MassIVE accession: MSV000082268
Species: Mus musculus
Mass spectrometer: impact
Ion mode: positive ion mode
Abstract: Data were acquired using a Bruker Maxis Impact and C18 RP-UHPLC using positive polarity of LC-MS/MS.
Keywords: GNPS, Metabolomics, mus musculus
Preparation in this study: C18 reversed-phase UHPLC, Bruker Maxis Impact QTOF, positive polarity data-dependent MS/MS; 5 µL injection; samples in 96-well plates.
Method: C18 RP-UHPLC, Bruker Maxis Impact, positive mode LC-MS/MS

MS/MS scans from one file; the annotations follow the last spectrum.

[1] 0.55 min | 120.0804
| 120.080 | 16 | <C8H10N+ precursor>
| 118.064 | 10 |
| 105.045 | 18 |
| 104.056 | 11 |
| 103.054 | 100 | <C8H7+ (loss of NH3)>
| 102.046 | 8 |
| 95.049 | 12 |
| 93.069 | 4 |
| 92.058 | 4 |
| 91.054 | 37 | <C7H7+ (loss of CH3N)>
| 77.039 | 10 | <C6H5+ (loss of C2H5N)>
[2] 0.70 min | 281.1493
| 137.078 | 9 |
| 136.075 | 100 | <C8H10NO+ (loss of C6H11NO3)>
| 129.103 | 4 |
| 119.049 | 20 | <C8H7O+ (loss of C6H14N2O3)>
| 110.073 | 4 |
| 91.054 | 15 | <C7H7+ (loss of C7H14N2O4)>
[3] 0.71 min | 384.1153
| 253.075 | 11 |
| 252.072 | 100 | <C9H10N5O4+ (piece *n1cnc2c(NC(CC(=O)O)C(=O)O)ncnc21)>
| 234.062 | 16 | <C9H8N5O3+ (loss of C5H10O5)>
| 206.067 | 11 | <C8H8N5O2+ (loss of C6H10O6)>
| 192.051 | 17 | <C7H6N5O2+ (loss of C7H12O6)>
| 188.056 | 15 | <C8H6N5O+ (loss of C6H12O7)>
| 162.077 | 23 | <C7H8N5+>
| 136.061 | 14 | <C5H6N5+ protonated adenine>
[4] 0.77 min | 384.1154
| 384.115 | 5 | <C14H18N5O8+ precursor>
| 253.075 | 9 |
| 252.071 | 100 |
| 235.142 | 6 |
| 234.062 | 15 | <C11H10N2O4+•>
| 206.066 | 12 |
| 192.049 | 18 | <C6H10NO6+ (loss of C8H8N4O2)>
| 188.054 | 23 | <C7H10NO5+ (loss of C7H8N4O3)>
| 163.075 | 5 |
| 162.077 | 19 | <C7H8N5+>
| 152.075 | 7 |
| 137.071 | 14 |
| 136.074 | 79 |
[5] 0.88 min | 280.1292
| 246.075 | 6 |
| 221.091 | 16 | <C11H13N2O3+ (loss of C2H5NO)>
| 201.072 | 18 |
| 200.070 | 98 | <C12H10NO2+ (loss of CH8N2O2)>
| 183.064 | 5 |
| 182.060 | 38 | <C12H8NO+ (loss of CH10N2O3)>
| 176.088 | 8 |
| 175.086 | 89 | <C10H11N2O+ (loss of C3H7NO3)>
| 173.076 | 5 |
| 172.075 | 31 | <C11H10NO+ (loss of C2H8N2O3)>
| 166.086 | 5 | <C9H12NO2+ (loss of C4H6N2O2)>
| 157.063 | 18 | <C9H7N3+•>
| 154.063 | 11 |
| 147.091 | 11 | <C9H11N2+ (loss of C4H7NO4)>
| 144.081 | 8 |
| 136.075 | 5 |
| 131.050 | 13 |
| 130.066 | 14 |
| 129.100 | 4 |
| 129.069 | 7 |
| 121.084 | 9 |
| 120.080 | 100 | <C8H10N+ (loss of C5H8N2O4)>
| 118.064 | 4 |
| 110.070 | 5 |
| 107.049 | 9 | <C7H7O+ (loss of C6H11N3O3)>
| 104.056 | 8 |
| 103.054 | 21 | <C8H7+ (loss of C5H11N3O4)>
| 91.054 | 43 | <C7H7+ (loss of C6H11N3O4)>
[6] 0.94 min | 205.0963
| 188.069 | 15 | <C11H10NO2+ (loss of NH3)>
| 170.060 | 18 | <C11H8NO+ (loss of H2O + NH3)>
| 159.091 | 15 | <C10H11N2+ tryptophan immonium>
| 147.062 | 9 |
| 146.059 | 96 | <C9H8NO+ (loss of C2H5NO)>
| 145.084 | 4 |
| 144.080 | 53 | <C10H10N+ (loss of CH3NO2)>
| 143.072 | 50 | <C10H9N+•>
| 142.065 | 28 | <C10H8N+ (loss of CH5NO2)>
| 132.080 | 32 | <C9H10N+ (piece *Cc1c[nH]c2ccccc12)>
| 130.064 | 20 | <C9H8N+ indolylmethyl (quinolinium)>
| 119.068 | 7 |
| 118.065 | 100 | <C8H8N+ (piece *c1c[nH]c2ccccc12)>
| 117.058 | 16 |
| 115.054 | 21 | <C9H7+ (loss of C2H6N2O2)>
| 91.054 | 6 | <C7H7+ (loss of C4H6N2O2)>
[7] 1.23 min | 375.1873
| 314.135 | 8 |
| 280.138 | 14 |
| 279.133 | 100 | <C14H19N2O4+ (loss of CH8N2O3)>
| 260.107 | 6 |
| 244.090 | 7 |
| 240.133 | 22 | <C11H18N3O3+ (loss of C4H9NO4)>
| 227.102 | 7 | <C10H15N2O4+ (loss of C5H12N2O3)>
| 223.106 | 9 | <C11H15N2O3+ (loss of C4H12N2O4)>
| 194.083 | 5 |
| 189.124 | 43 |
| 187.071 | 34 | <C7H11N2O4+ (loss of C8H16N2O3)>
| 185.162 | 5 |
| 173.055 | 16 | <C6H9N2O4+>
| 170.091 | 8 | <C7H12N3O2+>
| 159.075 | 41 |
| 155.044 | 6 | <C6H7N2O3+>
| 145.063 | 11 | <C8H7N3+•>
| 143.118 | 39 | <C7H15N2O+>
| 142.069 | 6 |
| 141.065 | 45 | <C6H9N2O2+>
| 136.074 | 8 | <C8H10NO+>
| 132.102 | 57 | <C6H14NO2+>
| 127.051 | 11 | <C5H7N2O2+>
| 110.072 | 6 |
| 98.059 | 6 | <C5H8NO+>
| 88.040 | 6 |
| 86.097 | 20 | <C5H12N+>
| 70.066 | 14 |
[8] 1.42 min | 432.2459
| 414.235 | 19 | <C18H32N5O6+ (loss of H2O)>
| 301.150 | 17 | <C12H21N4O5+ (loss of C6H13NO2)>
| 283.138 | 14 | <C12H19N4O4+ (loss of C6H15NO3)>
| 265.129 | 18 |
| 238.116 | 14 |
| 230.113 | 16 | <C9H16N3O4+>
| 212.102 | 46 | <C9H14N3O3+>
| 203.137 | 25 |
| 202.118 | 37 | <C8H16N3O3+>
| 195.077 | 25 |
| 194.091 | 23 | <C9H12N3O2+>
| 185.091 | 36 | <C8H13N2O3+>
| 184.106 | 61 | <C8H14N3O2+>
| 173.090 | 21 |
| 171.112 | 16 | <C8H15N2O2+>
| 168.074 | 14 |
| 167.081 | 23 | <C8H11N2O2+>
| 157.134 | 16 |
| 157.097 | 25 | <C7H13N2O2+>
| 147.077 | 43 | <C5H11N2O3+>
| 145.096 | 29 |
| 141.072 | 14 |
| 140.070 | 100 | <C7H10NO2+>
| 132.101 | 30 | <C6H14NO2+>
| 130.050 | 27 | <C5H8NO3+>
| 86.096 | 20 | <C5H12N+>
| 84.045 | 15 | <C4H6NO+>
| 83.061 | 12 |

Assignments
1 (120.0804): Composition C8H10N+; not identified further. May be an in-source fragment.
2 (281.1493): Level 3: C14H20N2O4 | [M+H]+ | Tyrosyl-Valine or isomer | CC(C)C(NC(=O)C(N)Cc1ccc(O)cc1)C(=O)O
3 (384.1153): [M+H]+ of S-N6-succinyladenosine (C14H17N5O8); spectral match. O=C(O)CC(Nc1ncnc2c1ncn2C1OC(CO)C(O)C1O)C(=O)O
4 (384.1154): C14H17N5O8, [M+H]+: S-N6-succinyladenosine or an isomer (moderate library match). O=C(O)CC(Nc1ncnc2c1ncn2C1OC(CO)C(O)C1O)C(=O)O
5 (280.1292): [M+H]+ of C13H17N3O4. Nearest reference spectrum asparaginyl-phenylalanine, NC(=O)CC(N)C(=O)NC(Cc1ccccc1)C(=O)O; the fit is partial, so an isomer is as likely.
6 (205.0963): [M+H]+ of Tryptophan (C11H12N2O2); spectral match. OC(=O)C(N)Cc1c[nH]c2ccccc12
7 (375.1873): Likely formula C15H26N4O7 ([M+H]+, ion C15H27N4O7+). Class: Polypeptides.
Structure candidates for C15H26N4O7 [M+H]+, most likely first: CC(C)CC(NC(=O)CNC(=O)C(CC(=O)O)NC(=O)C(C)N)C(=O)O (in silico), p=7%; CCC(C)C(NC(=O)CNC(=O)C(CC(=O)O)NC(=O)C(C)N)C(=O)O (in silico), p=3%; none of these, p=90%
8 (432.2459): Likely formula C18H33N5O7 ([M+H]+, ion C18H34N5O7+).
Structure candidates for C18H33N5O7 [M+H]+, most likely first: CC(C)CC(NC(=O)C(C)NC(=O)C(NC(=O)C(N)CCC(N)=O)C(C)O)C(=O)O (in silico), p=9%; CCC(C)C(NC(=O)C(C)NC(=O)C(NC(=O)C(N)CCC(N)=O)C(C)O)C(=O)O (in silico), p=5%; none of these, p=86%
